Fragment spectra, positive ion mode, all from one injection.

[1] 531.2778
86.0610 590 C4H8NO+
86.0977 428 C5H12N+
116.0722 243
127.0870 218 C6H11N2O+
129.1030 259 C6H13N2O+
143.0837 375
155.0805 424 C5H9N5O+•
159.0779 220 C6H11N2O3+
171.0768 999 C7H11N2O3+
173.0918 270
191.1051 234 C8H11N6+
226.1209 203 C12H18O4+•
230.1135 241 C9H16N3O4+
244.1332 207
268.1296 188 C12H18N3O4+
272.1255 519 C11H18N3O5+
343.1619 555 C14H23N4O6+ (loss of C8H16N2O3)
361.1721 728 C14H25N4O7+ (loss of C8H14N2O2)
Call: Likely formula C22H38N6O9 ([M+H]+, ion C22H39N6O9+). Likely class: Carboxylic acids and derivatives. Confidence 0.92. It comes off at 2.3 min.

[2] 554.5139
82.0672 19
83.0842 16
109.1013 47 C8H13+
111.1162 19
121.0998 22
252.2694 215 C17H34N+
253.2724 64
264.2687 999 C18H34N+
265.2719 204
266.2804 35
272.2595 15
278.2843 25
282.2793 197 C18H36NO+
283.2696 47
311.2937 60
518.4893 19
551.3168 21
551.6328 57
Call: Likely formula C34H67NO4 ([M+H]+, ion C34H68NO4+). Confidence 0.98. It comes off at 7.0 min.

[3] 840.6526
107.0530 20
124.0867 17
163.1127 18 C11H15O+
184.0735 39 C5H15NO4P+
264.2676 17
265.2730 20
282.2837 24
300.2889 18
550.2791 21
563.2297 66
564.2337 59
619.2881 36
656.5979 24
664.6212 67
665.6261 25
836.5745 25
837.5745 21
840.6547 999 precursor
Call: Fragments are those of a phosphatidylcholine. Mass fits PC 40:3, C48H90NO8P, as [M+H]+. It comes off at 7.0 min.

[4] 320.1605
110.0723 108 C5H8N3+
116.0706 298 C5H10NO2+
117.0739 57
120.0815 744 C8H10N+
127.0871 999 C6H11N2O+ (loss of C10H11NO3)
130.0648 60 C9H8N+ (loss of C7H14N2O4)
132.0820 86 C9H10N+ (loss of C7H12N2O4)
136.0628 462 C7H8N2O+•
146.0610 87 C9H8NO+ (loss of C7H14N2O3)
155.0827 201 C7H11N2O2+ (loss of C9H11NO2)
159.0922 89 C10H11N2+ (loss of C6H11NO4)
159.1129 67 C7H15N2O2+ (loss of C9H7NO2)
161.0755 62
177.1041 97
188.0713 156 C11H10NO2+ (loss of C5H12N2O2)
189.0753 59
205.0947 49
263.1392 269 C14H19N2O3+ (loss of C2H3NO)
Call: Likely formula C16H21N3O4 ([M+H]+, ion C16H22N3O4+). Confidence 0.97. It comes off at 2.4 min.
Candidates for C16H21N3O4 [M+H]+, with the chance of each: Gly-Phe-Pro, NCC(=O)NC(Cc1ccccc1)C(=O)N1CCCC1C(=O)O: 0.11; Gly-Pro-Phe, NCC(=O)N1CCCC1C(=O)NC(Cc1ccccc1)C(=O)O: 0.05; none of these: 0.84

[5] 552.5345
83.0862 68 C6H11+
123.1169 83 C9H15+
135.1150 85
240.2730 67
252.2684 274 C17H34N+
264.2687 999 C18H34N+
265.2688 303
266.2829 77
268.2614 84
270.2768 268
282.2787 280
284.2910 64
308.2933 85
314.2772 67
326.3087 83
520.5172 80
538.5204 306 C34H68NO3+ (loss of CH2)
552.5338 151 precursor
Call: Cer 18:1;O2/17:0, C35H69NO3, [M+H]+; ceramide by its class-specific fragments. Double-bond positions are not determined. It comes off at 6.4 min.

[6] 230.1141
82.0661 180 C5H8N+ (loss of C4H8N2O4)
84.0819 544 C5H10N+ (loss of C4H6N2O4)
85.0393 278 C3H5N2O+ (loss of C6H11NO3)
99.0916 550 C5H11N2+ (loss of C4H5NO4)
112.0761 135 C6H10NO+ (loss of C3H6N2O3)
113.0336 265
127.0871 973 C6H11N2O+ (loss of C3H5NO3)
138.1277 368
139.0879 243 C7H11N2O+ (loss of C2H5NO3)
141.0659 215 C6H9N2O2+ (loss of C3H7NO2)
155.0815 343 C7H11N2O2+ (loss of C2H5NO2)
156.0896 226
183.1490 528
184.1099 773 C8H14N3O2+ (loss of CH2O2)
195.0251 140
211.1453 457
212.1011 149
230.1134 999 precursor
Call: Likely formula C9H15N3O4 ([M+H]+, ion C9H16N3O4+). Confidence 0.73. It comes off at 1.0 min.
Candidates for C9H15N3O4 [M+H]+, with the chance of each: C=C(NC(=O)C(C)N)C(=O)NC(C)C(=O)O (in silico): 0.10; none of these: 0.90

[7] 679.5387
97.0998 25
123.1168 51 C9H15+
152.1513 22
170.1596 22
184.0757 70 C12H10NO+
186.0829 27
264.2651 21
312.2914 84 C19H38NO2+
326.3037 28
327.3063 35
479.9841 27
520.5171 40
521.5272 33
538.5187 999 C34H68NO3+ (loss of C2H8NO4P)
539.5246 299
540.5275 123
618.3058 21
677.3726 32
Call: Composition C36H76N2O7P+; not identified further. Confidence 0.98. It comes off at 6.1 min.

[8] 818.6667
184.0740 999 C5H15NO4P+
185.0733 50
252.2739 35
264.2706 133 C18H34N+
270.2839 27
282.2809 183 C18H36NO+
283.2801 62
300.2899 67 C18H38NO2+
522.1766 29
523.1708 27
552.5427 30
620.5974 98 C40H78NO3+ (loss of C6H15O5P)
621.5801 32
638.6107 329 C40H80NO4+ (loss of C6H13O4P)
639.6161 210
640.6161 92
656.6213 88 C40H82NO5+ (loss of C6H11O3P)
657.6146 59
Call: PC 38:0, C46H92NO8P, [M+H]+; phosphatidylcholine by its class-specific fragments. It comes off at 6.8 min.

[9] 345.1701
81.0323 72
86.0968 77
93.0689 70
123.0279 70
131.0537 69
135.0822 130
137.0606 999 C8H9O2+
138.0651 95
163.0764 317 C10H11O2+ (loss of C10H14O3)
196.9650 102
214.1107 66
216.9367 81
243.2104 67
275.1674 83
275.2018 74
301.0972 69
306.3782 79
320.1373 83
Call: Composition C20H25O5+; not identified further. Confidence 1.00. It comes off at 3.1 min.
Candidates, with the chance of each: Secoisolariciresinol, COc1cc(CC(CO)C(CO)Cc2ccc(O)c(OC)c2)ccc1O as [M+H-H2O]+: 0.16; 3,4-Divanillyltetrahydrofuran, COc1cc(CC2COCC2Cc2ccc(O)c(OC)c2)ccc1O as [M+H]+: 0.10; none of these: 0.74

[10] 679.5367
95.0873 14
111.1157 12
184.0766 73 C12H10NO+
264.2655 12
270.2838 21
294.2778 19
309.3025 11
312.2887 61
313.2936 21
326.3061 62 C20H40NO2+
520.5115 104 C34H66NO2+ (loss of C2H10NO5P)
521.5127 40
538.5195 999 C34H68NO3+ (loss of C2H8NO4P)
539.5240 357
540.5289 78
541.5372 32
619.4870 12
677.5135 33
Call: Composition C36H76N2O7P+; not identified further. Confidence 0.98. It comes off at 6.5 min.

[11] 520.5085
82.0649 59 C5H8N+
95.0850 71 C7H11+
109.1088 53
121.1026 147 C9H13+
168.0560 46
184.0732 276
222.0440 42
252.1326 47
252.2669 278
257.2610 48
264.2697 999 C18H34N+
265.2689 176
282.2800 177 C18H36NO+
282.8506 44
294.1547 40
301.8853 51
337.2433 58
518.3375 43
Call: Composition C34H66NO2+; not identified further. Likely class: Sphingolipids. Confidence 1.00. It comes off at 6.8 min.

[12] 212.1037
84.0807 31
85.0348 19
95.0602 31
110.0722 57 C5H8N3+ (loss of C4H6O3)
111.0854 18
116.0710 21
121.0766 66 C7H9N2+ (loss of C2H5NO3)
122.0783 17
125.0716 44 C6H9N2O+ (loss of C3H5NO2)
127.0908 21
138.1028 397 C7H12N3+ (loss of C2H2O3)
138.1270 17
151.0409 22
155.0790 29
166.0977 999 C8H12N3O+ (loss of CH2O2)
167.0997 96
184.1082 94 C8H14N3O2+ (loss of CO)
212.1017 220 precursor
Call: Composition C9H14N3O3+; not identified further. Confidence 1.00. It comes off at 0.9 min.

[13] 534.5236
82.0665 65
146.0315 57
161.9736 54
252.2597 105
253.2782 83
264.2700 999 C18H34N+
265.2715 93
266.2695 54
269.2280 57 C20H29+
278.2885 229
282.0199 56
282.2754 130
291.7536 52
296.3023 63
394.7065 57
514.1856 58
516.5093 58
531.3489 96
Call: Cer 18:1;O2/17:0, C35H69NO3, [M+H-H2O]+; ceramide by its class-specific fragments. Double-bond positions are not determined. It comes off at 6.5 min.

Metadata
Organism or sample type: Bacteroides dorei
Instrument: maXis
Preparation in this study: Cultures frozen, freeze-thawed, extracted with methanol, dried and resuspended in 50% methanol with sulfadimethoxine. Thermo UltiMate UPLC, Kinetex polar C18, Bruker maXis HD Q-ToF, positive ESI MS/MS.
Sample: time: 72 h anaerobic incubation; medium: fecal culture medium with bile salts; strain: Bacteroides dorei 5_1_36/D4; extract: methanol; method: polar C18 reverse phase, positive ESI, maXis Q-ToF; material: bacterial culture
Project: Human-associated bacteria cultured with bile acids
